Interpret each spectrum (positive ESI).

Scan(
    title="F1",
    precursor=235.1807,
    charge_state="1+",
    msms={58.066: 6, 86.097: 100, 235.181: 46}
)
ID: Likely formula C14H22N2O ([M+H]+, ion C14H23N2O+). Retention time: 1.5 min.
Fragment ions: 235.181: C14H23N2O+ precursor; 86.097: C5H12N+; 58.066: C3H8N+

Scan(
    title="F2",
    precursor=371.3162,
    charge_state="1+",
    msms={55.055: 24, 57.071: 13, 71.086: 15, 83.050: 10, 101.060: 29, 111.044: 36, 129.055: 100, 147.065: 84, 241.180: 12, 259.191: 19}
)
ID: Di(2-ethylhexyl) adipate, C22H42O4, [M+H]+, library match (level 2). SMILES CCCCC(CC)COC(=O)CCCCC(=O)OCC(CC)CCCC. Compound class: Fatty Acyls. Retention time: 2.7 min.
Fragment ions: 259.191: C14H27O4+ (*OC(=O)CCCCC(=O)OCC(CC)CCCC); 241.180: C14H25O3+ (*C(=O)CCCCC(=O)OCC(CC)CCCC); 147.065: C6H11O4+; 129.055: C6H9O3+; 111.044: C6H7O2+; 101.060: C5H9O2+; 83.050: C5H7O+; 71.086: C5H11+; 57.071: C4H9+ (*CCCC); 55.055: C4H7+

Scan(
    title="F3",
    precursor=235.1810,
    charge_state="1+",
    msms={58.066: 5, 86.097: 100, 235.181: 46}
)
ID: Likely formula C14H22N2O ([M+H]+, ion C14H23N2O+). Retention time: 2.8 min.
Fragment ions: 235.181: C14H23N2O+ precursor; 86.097: C5H12N+; 58.066: C3H8N+

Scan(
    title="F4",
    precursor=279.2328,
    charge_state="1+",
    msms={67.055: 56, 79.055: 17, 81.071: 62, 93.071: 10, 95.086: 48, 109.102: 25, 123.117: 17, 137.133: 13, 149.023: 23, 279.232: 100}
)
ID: Composition C18H31O2+; not identified further. Class: Fatty Acyls. Retention time: 2.9 min.
Fragment ions: 279.232: C18H31O2+ precursor; 137.133: C10H17+; 123.117: C9H15+; 109.102: C8H13+; 95.086: C7H11+; 93.071: C7H9+; 81.071: C6H9+; 79.055: C6H7+; 67.055: C5H7+

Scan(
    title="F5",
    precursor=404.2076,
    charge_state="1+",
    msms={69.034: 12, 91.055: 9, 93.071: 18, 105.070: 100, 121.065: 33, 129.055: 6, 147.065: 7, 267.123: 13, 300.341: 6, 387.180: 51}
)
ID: Likely formula C22H26O6 ([M+NH4]+, ion C22H30NO6+). Retention time: 2.9 min.
Chance of each structure for C22H26O6 [M+NH4]+: Cc1ccc(C2OC3COC(c4ccc(C)cc4)OC3C(C(O)CO)O2)cc1 47%; Cc1cccc(C2OC3COC(c4cccc(C)c4)OC3C(C(O)CO)O2)c1 6%; Cc1ccccc1C1OC2COC(c3ccccc3C)OC2C(C(O)CO)O1 5%; Cc1ccc(C2OCC(C3OC(c4ccc(C)cc4)OC3C(O)CO)O2)cc1 4%; other 38%
Fragment ions: 387.180: C22H27O6+ (loss of NH3); 267.123: C14H19O5+; 147.065: C6H11O4+; 129.055: C6H9O3+; 121.065: C8H9O+; 105.070: C8H9+; 93.071: C7H9+; 91.055: C7H7+; 69.034: C4H5O+

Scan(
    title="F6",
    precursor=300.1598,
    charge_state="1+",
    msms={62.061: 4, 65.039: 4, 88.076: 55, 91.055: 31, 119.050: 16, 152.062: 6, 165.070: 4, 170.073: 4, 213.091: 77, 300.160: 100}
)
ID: Likely formula C18H21NO3 ([M+H]+, ion C18H22NO3+). Class: Benzene and substituted derivatives. Retention time: 3.1 min.
Fragment ions: 300.160: C18H22NO3+ precursor; 213.091: C14H13O2+ (loss of C4H9NO); 165.070: C13H9+; 119.050: C8H7O+; 91.055: C7H7+; 88.076: C4H10NO+; 65.039: C5H5+; 62.061: C2H8NO+

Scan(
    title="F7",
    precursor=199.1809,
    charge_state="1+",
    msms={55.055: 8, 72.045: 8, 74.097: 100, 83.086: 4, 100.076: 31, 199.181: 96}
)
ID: Likely formula C11H22N2O ([M+H]+, ion C11H23N2O+). Class: Organic carbonic acids and derivatives. Retention time: 3.1 min.
Chance of each structure for C11H22N2O [M+H]+: 3-cyclohexyl-1,1-diethylurea, CCN(CC)C(=O)NC1CCCCC1 20%; other 80%
Fragment ions: 199.181: C11H23N2O+ precursor; 100.076: C5H10NO+ (loss of C6H13N); 83.086: C6H11+; 74.097: C4H12N+; 72.045: C3H6NO+; 55.055: C4H7+

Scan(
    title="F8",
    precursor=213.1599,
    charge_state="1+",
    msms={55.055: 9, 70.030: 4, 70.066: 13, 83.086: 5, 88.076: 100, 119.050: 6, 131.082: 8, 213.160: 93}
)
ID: Composition C11H21N2O2+; not identified further. Class: Oxazinanes. Retention time: 3.2 min.
Fragment ions: 213.160: C11H21N2O2+ precursor; 131.082: C5H11N2O2+ (loss of C6H10); 88.076: C4H10NO+; 83.086: C6H11+; 70.066: C4H8N+; 70.030: C3H4NO+; 55.055: C4H7+

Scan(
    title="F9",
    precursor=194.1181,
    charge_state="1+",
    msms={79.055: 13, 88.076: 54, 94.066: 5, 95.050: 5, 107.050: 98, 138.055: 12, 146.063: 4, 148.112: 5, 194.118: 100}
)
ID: Likely formula C11H15NO2 ([M+H]+, ion C11H16NO2+). Retention time: 3.2 min.
Chance of each structure for C11H15NO2 [M+H]+: 2-(morpholin-4-ylmethyl)phenol, Oc1ccccc1CN1CCOCC1 14%; other 86%
Fragment ions: 194.118: C11H16NO2+ precursor; 148.112: C10H14N+ (loss of CH2O2); 138.055: C7H8NO2+ (loss of C4H8); 107.050: C7H7O+ (loss of C4H9NO); 95.050: C6H7O+ (loss of C5H9NO); 94.066: C6H8N+; 88.076: C4H10NO+; 79.055: C6H7+

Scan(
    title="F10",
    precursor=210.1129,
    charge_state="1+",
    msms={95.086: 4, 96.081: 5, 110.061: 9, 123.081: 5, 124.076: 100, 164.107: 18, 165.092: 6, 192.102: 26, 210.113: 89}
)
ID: Likely formula C11H15NO3 ([M+H]+, ion C11H16NO3+). Retention time: 3.3 min.
Fragment ions: 210.113: C11H16NO3+ precursor; 192.102: C11H14NO2+ (loss of H2O); 165.092: C10H13O2+ (loss of CH3NO); 164.107: C10H14NO+ (loss of CH2O2); 124.076: C7H10NO+ (loss of C4H6O2); 123.081: C8H11O+ (loss of C3H5NO2); 110.061: C6H8NO+; 96.081: C6H10N+; 95.086: C7H11+

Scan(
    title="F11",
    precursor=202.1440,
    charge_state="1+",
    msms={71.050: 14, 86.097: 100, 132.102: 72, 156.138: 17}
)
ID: Likely formula C10H19NO3 ([M+H]+, ion C10H20NO3+). Class: Carboxylic acids and derivatives. Retention time: 3.3 min.
Fragment ions: 156.138: C9H18NO+ (loss of CH2O2); 132.102: C6H14NO2+ (loss of C4H6O); 86.097: C5H12N+; 71.050: C4H7O+

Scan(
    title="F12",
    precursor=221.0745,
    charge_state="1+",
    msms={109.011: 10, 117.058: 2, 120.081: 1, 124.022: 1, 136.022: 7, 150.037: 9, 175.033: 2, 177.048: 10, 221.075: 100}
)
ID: Level 2: 2-(4-Morpholinyl)benzothiazole | C11H12N2OS | [M+H]+ | c1ccc2sc(N3CCOCC3)nc2c1. Class: Organoheterocyclic compounds / Benzothiazoles. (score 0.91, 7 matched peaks). Retention time: 3.4 min.
Fragment ions: 221.075: C11H13N2OS+ precursor; 177.048: C9H9N2S+ (loss of C2H4O); 175.033: C9H7N2S+ (loss of C2H6O); 150.037: C8H8NS+ (loss of C3H5NO); 136.022: C7H6NS+ (*c1nc2ccccc2s1); 124.022: C6H6NS+ (loss of C5H7NO); 117.058: C8H7N+•; 109.011: C6H5S+

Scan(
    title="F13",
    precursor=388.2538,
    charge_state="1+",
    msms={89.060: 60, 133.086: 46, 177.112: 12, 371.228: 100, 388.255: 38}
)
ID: Octaethylene glycol, OCCOCCOCCOCCOCCOCCOCCOCCO; C16H34O9, [M+NH4]+. No standard was run. Class: Organooxygen compounds. Retention time: 3.4 min.
Chance of each structure for C16H34O9 [M+NH4]+: Octaethylene glycol, OCCOCCOCCOCCOCCOCCOCCOCCO 92%; other 8%
Fragment ions: 388.255: C16H38NO9+ precursor; 371.228: C16H35O9+ (loss of NH3); 177.112: C8H17O4+ (*CCOCCOCCOCCO); 133.086: C6H13O3+ (*CCOCCOCCO); 89.060: C4H9O2+ (*CCOCCO)

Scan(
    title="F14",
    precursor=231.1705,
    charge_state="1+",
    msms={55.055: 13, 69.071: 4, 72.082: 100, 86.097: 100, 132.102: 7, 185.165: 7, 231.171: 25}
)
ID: [M+H]+, C11H22N2O3, CCC(C)C(NC(=O)C(N)C(C)C)C(=O)O, ValylIsoleucine [level 2] The spectrum does not separate it from Leucylvaline (CC(C)CC(N)C(=O)NC(C(=O)O)C(C)C). Class: Carboxylic acids and derivatives. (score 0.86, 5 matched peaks). Retention time: 3.5 min.
Fragment ions: 231.171: C11H23N2O3+ precursor; 185.165: C10H21N2O+ (loss of CH2O2); 132.102: C6H14NO2+ (loss of C5H9NO); 86.097: C5H12N+; 72.082: C4H10N+; 55.055: C4H7+

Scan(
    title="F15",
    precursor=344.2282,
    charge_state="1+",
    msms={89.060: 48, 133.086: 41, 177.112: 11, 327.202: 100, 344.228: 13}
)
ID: heptaethylene glycol, OCCOCCOCCOCCOCCOCCOCCO; C14H30O8, [M+NH4]+. No standard was run. Class: Organooxygen compounds. Retention time: 3.5 min.
Chance of each structure for C14H30O8 [M+NH4]+: heptaethylene glycol, OCCOCCOCCOCCOCCOCCOCCO 94%; other 6%
Fragment ions: 344.228: C14H34NO8+ precursor; 327.202: C14H31O8+ (loss of NH3); 177.112: C8H17O4+ (*CCOCCOCCOCCO); 133.086: C6H13O3+ (*CCOCCOCCO); 89.060: C4H9O2+ (*CCOCCO)

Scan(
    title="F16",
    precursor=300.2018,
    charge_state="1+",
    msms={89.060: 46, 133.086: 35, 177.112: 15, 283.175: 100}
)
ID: Hexaethylene glycol, OCCOCCOCCOCCOCCOCCO; C12H26O7, [M+NH4]+. No standard was run. Class: Organooxygen compounds. Retention time: 3.5 min.
Chance of each structure for C12H26O7 [M+NH4]+: Hexaethylene glycol, OCCOCCOCCOCCOCCOCCO 93%; other 7%
Fragment ions: 283.175: C12H27O7+ (loss of NH3); 133.086: C6H13O3+ (*CCOCCOCCO); 89.060: C4H9O2+ (*CCOCCO)

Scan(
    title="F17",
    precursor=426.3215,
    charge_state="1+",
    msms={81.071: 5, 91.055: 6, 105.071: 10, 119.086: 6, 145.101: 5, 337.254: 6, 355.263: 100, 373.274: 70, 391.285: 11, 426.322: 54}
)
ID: Level 2: cholic acid | C24H40O5 | [M+NH4]+ | CC(CCC(=O)O)C1CCC2C3C(O)CC4CC(O)CCC4(C)C3CC(O)C12C. Class: Lipids and lipid-like molecules / Steroids and steroid derivatives. Retention time: 3.6 min.
Fragment ions: 426.322: C24H44NO5+ precursor; 373.274: C24H37O3+ (loss of 2 H2O + NH3); 355.263: C24H35O2+ (loss of H9NO3); 337.254: C24H33O+ (loss of H11NO4); 145.101: C11H13+; 119.086: C9H11+; 105.071: C8H9+; 91.055: C7H7+; 81.071: C6H9+

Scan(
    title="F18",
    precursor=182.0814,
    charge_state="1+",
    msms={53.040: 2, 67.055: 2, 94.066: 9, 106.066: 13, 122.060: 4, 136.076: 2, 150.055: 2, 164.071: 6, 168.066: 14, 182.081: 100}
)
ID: Composition C9H12NO3+; not identified further. Retention time: 3.7 min.
Fragment ions: 182.081: C9H12NO3+ precursor; 168.066: C8H10NO3+ (loss of CH2); 164.071: C9H10NO2+ (loss of H2O); 150.055: C8H8NO2+ (loss of CH4O); 136.076: C8H10NO+ (loss of CH2O2); 122.060: C7H8NO+ (loss of C2H4O2); 106.066: C7H8N+ (loss of C2H4O3); 94.066: C6H8N+ (loss of C3H4O3); 67.055: C5H7+; 53.040: C4H5+

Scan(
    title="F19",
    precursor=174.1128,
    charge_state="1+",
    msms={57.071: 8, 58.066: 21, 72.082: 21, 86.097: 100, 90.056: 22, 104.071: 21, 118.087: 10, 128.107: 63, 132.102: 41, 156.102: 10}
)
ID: Likely formula C8H15NO3 ([M+H]+, ion C8H16NO3+). Class: Carboxylic acids and derivatives. Retention time: 3.7 min.
Chance of each structure for C8H15NO3 [M+H]+: N-acetyl-l-leucine, CC(=O)NC(CC(C)C)C(=O)O 36%; N-acetyl-d-norleucine, CCCCC(NC(C)=O)C(=O)O 11%; N-Acetyl-allo-isoleucine, CCC(C)C(NC(C)=O)C(=O)O 5%; other 48%
Fragment ions: 156.102: C8H14NO2+ (loss of H2O); 132.102: C6H14NO2+ (loss of C2H2O); 128.107: C7H14NO+ (loss of CH2O2); 118.087: C5H12NO2+ (loss of C3H4O); 104.071: C4H10NO2+ (loss of C4H6O); 90.056: C3H8NO2+ (loss of C5H8O); 86.097: C5H12N+ (loss of C3H4O3); 72.082: C4H10N+; 58.066: C3H8N+; 57.071: C4H9+

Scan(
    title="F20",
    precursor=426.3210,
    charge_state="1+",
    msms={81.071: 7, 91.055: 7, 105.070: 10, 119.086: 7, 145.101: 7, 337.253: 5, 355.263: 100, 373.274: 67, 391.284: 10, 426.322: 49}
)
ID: Putatively cholic acid (C24H40O5, [M+NH4]+): CC(CCC(=O)O)C1CCC2C3C(O)CC4CC(O)CCC4(C)C3CC(O)C12C. Belongs to Lipids and lipid-like molecules / Steroids and steroid derivatives. Retention time: 4.0 min.
Fragment ions: 426.322: C24H44NO5+ precursor; 373.274: C24H37O3+ (loss of 2 H2O + NH3); 355.263: C24H35O2+ (loss of H9NO3); 337.253: C24H33O+ (loss of H11NO4); 145.101: C11H13+; 119.086: C9H11+; 105.070: C8H9+; 91.055: C7H7+; 81.071: C6H9+

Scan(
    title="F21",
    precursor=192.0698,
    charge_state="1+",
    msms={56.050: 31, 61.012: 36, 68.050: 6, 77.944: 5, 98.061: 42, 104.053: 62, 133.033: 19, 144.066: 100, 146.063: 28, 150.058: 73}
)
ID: [M+H]+ of N-acetyl-dl-methionine (C7H13NO3S); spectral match. CSCCC(NC(C)=O)C(=O)O Alternative with the same formula: CCCC(=O)NC(CS)C(=O)O. Compound class: Organic acids and derivatives / Carboxylic acids and derivatives. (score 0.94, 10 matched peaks). Retention time: 4.3 min.
Fragment ions: 150.058: C5H12NO2S+ (loss of C2H2O); 146.063: C6H12NOS+ (loss of CH2O2); 144.066: C6H10NO3+ (loss of CH4S); 133.033: C5H9O2S+ (loss of C2H5NO); 104.053: C4H10NS+ (loss of C3H4O3); 98.061: C5H8NO+ (loss of C2H6O2S); 61.012: C2H5S+; 56.050: C3H6N+

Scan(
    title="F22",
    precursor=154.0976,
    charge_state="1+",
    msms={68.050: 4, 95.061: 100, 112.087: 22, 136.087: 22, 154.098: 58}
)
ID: C7H11N3O, seen as [M+H]+. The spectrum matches N-Acetylhistamine, CC(O)=NCCc1cnc[nH]1 (MSI level 2). Belongs to Organic acids and derivatives / Carboxylic acids and derivatives. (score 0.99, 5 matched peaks). Retention time: 4.7 min.
Fragment ions: 154.098: C7H12N3O+ precursor; 136.087: C7H10N3+ (loss of H2O); 112.087: C5H10N3+ (loss of C2H2O); 95.061: C5H7N2+ (*CCc1cnc[nH]1); 68.050: C4H6N+ (loss of C3H6N2O)

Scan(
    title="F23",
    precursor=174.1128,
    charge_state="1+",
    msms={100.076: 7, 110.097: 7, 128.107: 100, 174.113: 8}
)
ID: Likely formula C8H15NO3 ([M+H]+, ion C8H16NO3+). Class: Carboxylic acids and derivatives. Retention time: 5.0 min.
Chance of each structure for C8H15NO3 [M+H]+: 3-methyl-2-(2-oxopropylamino)butanoic acid, CC(=O)CNC(C(=O)O)C(C)C 44%; 2,6,6-trimethylmorpholine-3-carboxylic acid, CC1OC(C)(C)CNC1C(=O)O 7%; CC(C=O)NC(C(=O)O)C(C)C 5%; other 44%
Fragment ions: 174.113: C8H16NO3+ precursor; 128.107: C7H14NO+ (loss of CH2O2); 110.097: C7H12N+ (loss of CH2O2 + H2O); 100.076: C5H10NO+ (loss of C3H6O2)

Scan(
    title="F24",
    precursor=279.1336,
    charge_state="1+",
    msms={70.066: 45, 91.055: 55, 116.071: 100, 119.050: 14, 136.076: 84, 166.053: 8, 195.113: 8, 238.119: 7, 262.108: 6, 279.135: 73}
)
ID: [M+H]+, C14H18N2O4, NC(Cc1ccc(O)cc1)C(=O)N1CCCC1C(=O)O, tyrosyl-proline [level 2]. (Organic acids and derivatives / Carboxylic acids and derivatives). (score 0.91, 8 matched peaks). Retention time: 5.4 min.
Fragment ions: 279.135: C14H19N2O4+ precursor; 262.108: C14H16NO4+ (loss of NH3); 136.076: C8H10NO+ tyrosine immonium; 119.050: C8H7O+; 116.071: C5H10NO2+ (*N1CCCC1C(=O)O); 91.055: C7H7+ benzyl/tropylium; 70.066: C4H8N+ pyrrolinium (proline/pyrrolidine immonium)

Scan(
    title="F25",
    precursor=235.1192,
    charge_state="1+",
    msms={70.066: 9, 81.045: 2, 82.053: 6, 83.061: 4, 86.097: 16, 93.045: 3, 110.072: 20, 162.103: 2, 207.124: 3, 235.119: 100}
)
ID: C11H14N4O2, [M+H]+: Cyclo(his-pro) or an isomer (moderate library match). O=C1NC(Cc2cnc[nH]2)C(=O)N2CCCC12. Belongs to Organic acids and derivatives > Carboxylic acids and derivatives. Retention time: 5.7 min.
Fragment ions: 235.119: C11H15N4O2+ precursor; 207.124: C10H15N4O+ (loss of CO); 162.103: C9H12N3+ (loss of C2H3NO2); 110.072: C5H8N3+; 93.045: C5H5N2+; 83.061: C4H7N2+; 81.045: C4H5N2+; 70.066: C4H8N+

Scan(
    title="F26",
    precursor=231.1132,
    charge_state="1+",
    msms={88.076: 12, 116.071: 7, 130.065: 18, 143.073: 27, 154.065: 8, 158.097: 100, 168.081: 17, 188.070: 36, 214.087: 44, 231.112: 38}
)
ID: C13H14N2O2, seen as [M+H]+. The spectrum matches Tetrahydroharman-3-carboxylic acid, CC1NC(C(=O)O)Cc2c1[nH]c1ccccc21 (MSI level 2). (Alkaloids and derivatives / Harmala alkaloids). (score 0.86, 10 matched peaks). Retention time: 6.1 min.
Fragment ions: 231.112: C13H15N2O2+ precursor; 214.087: C13H12NO2+ (loss of NH3); 188.070: C11H10NO2+ (loss of C2H5N); 168.081: C12H10N+ (loss of CH5NO2); 158.097: C11H12N+ (loss of C2H3NO2); 154.065: C11H8N+ (loss of C2H7NO2); 143.073: C10H9N+•; 130.065: C9H8N+ indolylmethyl (quinolinium)

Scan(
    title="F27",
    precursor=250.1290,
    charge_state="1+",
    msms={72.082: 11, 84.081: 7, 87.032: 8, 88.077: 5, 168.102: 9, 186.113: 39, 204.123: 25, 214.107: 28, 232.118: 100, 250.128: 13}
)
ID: Likely formula C10H19NO6 ([M+H]+, ion C10H20NO6+). Class: Carboxylic acids and derivatives. Retention time: 6.6 min.
Chance of each structure for C10H19NO6 [M+H]+: CC(C)C(NCC1(O)OCC(O)C1O)C(=O)O (in silico) 14%; CC(C)C(NCC(=O)C(O)C(O)CO)C(=O)O 13%; O=C(O)CCCCNCC1(O)OCC(O)C1O 4%; other 69%
Fragment ions: 250.128: C10H20NO6+ precursor; 232.118: C10H18NO5+ (loss of H2O); 214.107: C10H16NO4+ (loss of 2 H2O); 204.123: C9H18NO4+ (loss of CH2O2); 186.113: C9H16NO3+ (loss of CH2O2 + H2O); 168.102: C9H14NO2+ (loss of CH6O4); 88.077: C4H10NO+; 84.081: C5H10N+; 72.082: C4H10N+

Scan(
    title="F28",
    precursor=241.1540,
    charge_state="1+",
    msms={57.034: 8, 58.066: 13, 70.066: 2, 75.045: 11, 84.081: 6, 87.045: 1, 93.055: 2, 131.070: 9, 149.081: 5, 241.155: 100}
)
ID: Composition C12H21N2O3+; not identified further. Retention time: 7.2 min.
Fragment ions: 241.155: C12H21N2O3+ precursor; 131.070: C6H11O3+; 93.055: C3H9O3+; 87.045: C4H7O2+; 84.081: C5H10N+; 75.045: C3H7O2+; 70.066: C4H8N+; 58.066: C3H8N+; 57.034: C3H5O+

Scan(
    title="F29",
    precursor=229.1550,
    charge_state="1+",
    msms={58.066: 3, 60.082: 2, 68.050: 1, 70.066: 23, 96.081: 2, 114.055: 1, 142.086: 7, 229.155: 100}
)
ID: Composition C11H21N2O3+; not identified further. Class: Carboxylic acids and derivatives. Retention time: 7.4 min.
Chance of each structure for C11H20N2O3 [M]+: Tmap, CC(C(=O)N1CCCC1C(=O)[O-])[N+](C)(C)C 30%; other 70%
Fragment ions: 229.155: C11H21N2O3+ precursor; 142.086: C7H12NO2+ (loss of C4H9NO); 114.055: C5H8NO2+; 96.081: C6H10N+; 70.066: C4H8N+; 68.050: C4H6N+; 60.082: C3H10N+; 58.066: C3H8N+

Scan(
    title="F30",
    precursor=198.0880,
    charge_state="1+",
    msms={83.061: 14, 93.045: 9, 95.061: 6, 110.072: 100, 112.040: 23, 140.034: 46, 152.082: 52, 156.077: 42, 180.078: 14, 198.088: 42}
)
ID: Tentative: N-Acetylhistidine (C8H11N3O3, [M+H]+), C(Cc1cnc[nH]1)(NC(C)=O)C(=O)O, or a close isomer. Class: Organic acids and derivatives / Carboxylic acids and derivatives. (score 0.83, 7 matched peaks). Retention time: 7.5 min.
Fragment ions: 198.088: C8H12N3O3+ precursor; 180.078: C8H10N3O2+ (loss of H2O); 156.077: C6H10N3O2+ (loss of C2H2O); 152.082: C7H10N3O+ (loss of CH2O2); 110.072: C5H8N3+ (loss of C3H4O3); 95.061: C5H7N2+; 93.045: C5H5N2+; 83.061: C4H7N2+

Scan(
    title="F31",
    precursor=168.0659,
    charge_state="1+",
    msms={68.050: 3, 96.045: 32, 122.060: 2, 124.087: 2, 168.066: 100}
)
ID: Composition C8H10NO3+; not identified further. Retention time: 7.6 min.
Fragment ions: 168.066: C8H10NO3+ precursor; 122.060: C7H8NO+ (loss of CH2O2); 96.045: C5H6NO+ (loss of C3H4O2); 68.050: C4H6N+

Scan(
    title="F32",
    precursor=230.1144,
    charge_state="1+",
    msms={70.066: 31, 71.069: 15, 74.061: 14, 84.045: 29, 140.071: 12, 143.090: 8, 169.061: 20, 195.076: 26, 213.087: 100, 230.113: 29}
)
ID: Composition C9H16N3O4+; not identified further. Retention time: 7.6 min.
Fragment ions: 230.113: C9H16N3O4+ precursor; 213.087: C9H13N2O4+ (loss of NH3); 195.076: C9H11N2O3+ (loss of H2O + NH3); 169.061: C7H9N2O3+ (loss of C2H7NO); 140.071: C7H10NO2+ (loss of C2H6N2O2); 84.045: C4H6NO+; 74.061: C3H8NO+; 70.066: C4H8N+

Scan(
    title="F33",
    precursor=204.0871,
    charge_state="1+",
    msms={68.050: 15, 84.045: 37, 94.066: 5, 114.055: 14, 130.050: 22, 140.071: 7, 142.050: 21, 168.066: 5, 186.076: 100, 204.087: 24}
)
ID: Composition C8H14NO5+; not identified further. Class: Carboxylic acids and derivatives. Retention time: 7.8 min.
Fragment ions: 204.087: C8H14NO5+ precursor; 186.076: C8H12NO4+ (loss of H2O); 168.066: C8H10NO3+ (loss of 2 H2O); 142.050: C6H8NO3+ (loss of C2H6O2); 140.071: C7H10NO2+ (loss of CH2O2 + H2O); 130.050: C5H8NO3+ (loss of C3H6O2); 114.055: C5H8NO2+ (loss of C3H6O3); 94.066: C6H8N+; 84.045: C4H6NO+; 68.050: C4H6N+

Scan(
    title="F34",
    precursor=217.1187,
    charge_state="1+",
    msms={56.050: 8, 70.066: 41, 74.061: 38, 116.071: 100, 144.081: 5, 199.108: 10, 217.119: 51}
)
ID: C9H16N2O4, seen as [M+H]+. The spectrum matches H-thr-pro-oh, OC(=O)C1CCCN1C(=O)C(N)C(C)O (MSI level 2). Compound class: Organic acids and derivatives > Carboxylic acids and derivatives. Retention time: 7.9 min.
Fragment ions: 217.119: C9H17N2O4+ precursor; 199.108: C9H15N2O3+ (loss of H2O); 116.071: C5H10NO2+ (*N1CCCC1C(=O)O); 74.061: C3H8NO+; 70.066: C4H8N+ pyrrolinium (proline/pyrrolidine immonium); 56.050: C3H6N+

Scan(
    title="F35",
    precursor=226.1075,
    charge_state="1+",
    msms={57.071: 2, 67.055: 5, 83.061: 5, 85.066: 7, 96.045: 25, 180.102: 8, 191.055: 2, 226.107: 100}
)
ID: Composition C11H16NO4+; not identified further. Retention time: 7.9 min.
Chance of each structure for C11H15NO4 [M+H]+: O=C(O)C1CCCN1Cc1ccc(CO)o1 10%; other 90%
Fragment ions: 226.107: C11H16NO4+ precursor; 180.102: C10H14NO2+ (loss of CH2O2); 96.045: C5H6NO+; 85.066: C5H9O+; 67.055: C5H7+; 57.071: C4H9+

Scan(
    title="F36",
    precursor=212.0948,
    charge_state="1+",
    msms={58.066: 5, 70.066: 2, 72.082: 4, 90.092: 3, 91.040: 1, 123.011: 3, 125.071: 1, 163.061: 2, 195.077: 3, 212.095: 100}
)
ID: Composition C7H18NO4S+; not identified further. Retention time: 8.1 min.
Chance of each structure for C7H17NO4S [M+H]+: C[N+](C)(CCO)CCCS(=O)(=O)[O-] 30%; other 70%
Fragment ions: 212.095: C7H18NO4S+ precursor; 123.011: C3H7O3S+ (loss of C4H11NO); 91.040: C3H7O3+; 90.092: C4H12NO+; 72.082: C4H10N+; 70.066: C4H8N+; 58.066: C3H8N+

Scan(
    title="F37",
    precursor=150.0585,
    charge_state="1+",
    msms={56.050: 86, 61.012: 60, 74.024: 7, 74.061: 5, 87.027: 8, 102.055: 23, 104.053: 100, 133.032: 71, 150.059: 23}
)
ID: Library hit: Methionine; C5H11NO2S; [M+H]+; C(=O)(O)C(N)CCSC. (Organic acids and derivatives / Carboxylic acids and derivatives). Retention time: 8.1 min.
Fragment ions: 150.059: C5H12NO2S+ precursor; 133.032: C5H9O2S+ (loss of NH3); 104.053: C4H10NS+ (loss of CH2O2); 102.055: C4H8NO2+ (loss of CH4S); 87.027: C4H7S+ (loss of CH5NO2); 74.061: C3H8NO+ (loss of C2H4OS); 74.024: C2H4NO2+ (loss of C3H8S); 61.012: C2H5S+ (loss of C3H7NO2); 56.050: C3H6N+ (loss of C2H6O2S)

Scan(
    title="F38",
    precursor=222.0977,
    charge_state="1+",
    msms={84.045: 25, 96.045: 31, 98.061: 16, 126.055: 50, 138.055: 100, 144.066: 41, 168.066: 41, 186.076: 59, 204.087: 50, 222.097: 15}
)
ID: Level 2: N-acetylglucosamine | C8H15NO6 | [M+H]+ | CC(O)=NC1C(O)OC(CO)C(O)C1O Ambiguous: N-Acetyl-D-Mannosamine (CC(O)=NC(C=O)C(O)C(O)C(O)CO) fits too. Compound class: Organic oxygen compounds / Organooxygen compounds. Retention time: 8.4 min.
Fragment ions: 222.097: C8H16NO6+ precursor; 204.087: C8H14NO5+ (loss of H2O); 186.076: C8H12NO4+ (loss of 2 H2O); 168.066: C8H10NO3+ (loss of 3 H2O); 144.066: C6H10NO3+ (loss of C2H6O3); 138.055: C7H8NO2+ (loss of CH8O4); 126.055: C6H8NO2+ (loss of C2H8O4); 98.061: C5H8NO+; 96.045: C5H6NO+; 84.045: C4H6NO+

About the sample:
Organism: Homo sapiens
MS platform: Thermo Q Exactive HF hybrid Orbitrap
Sample: time: infancy; clinical group: peanut allergic; material: feces; chromatography: HILIC; SeQuant ZIC-pHILIC (150 x 2.1 mm,5um); allergic infant: Allergic infant
Title: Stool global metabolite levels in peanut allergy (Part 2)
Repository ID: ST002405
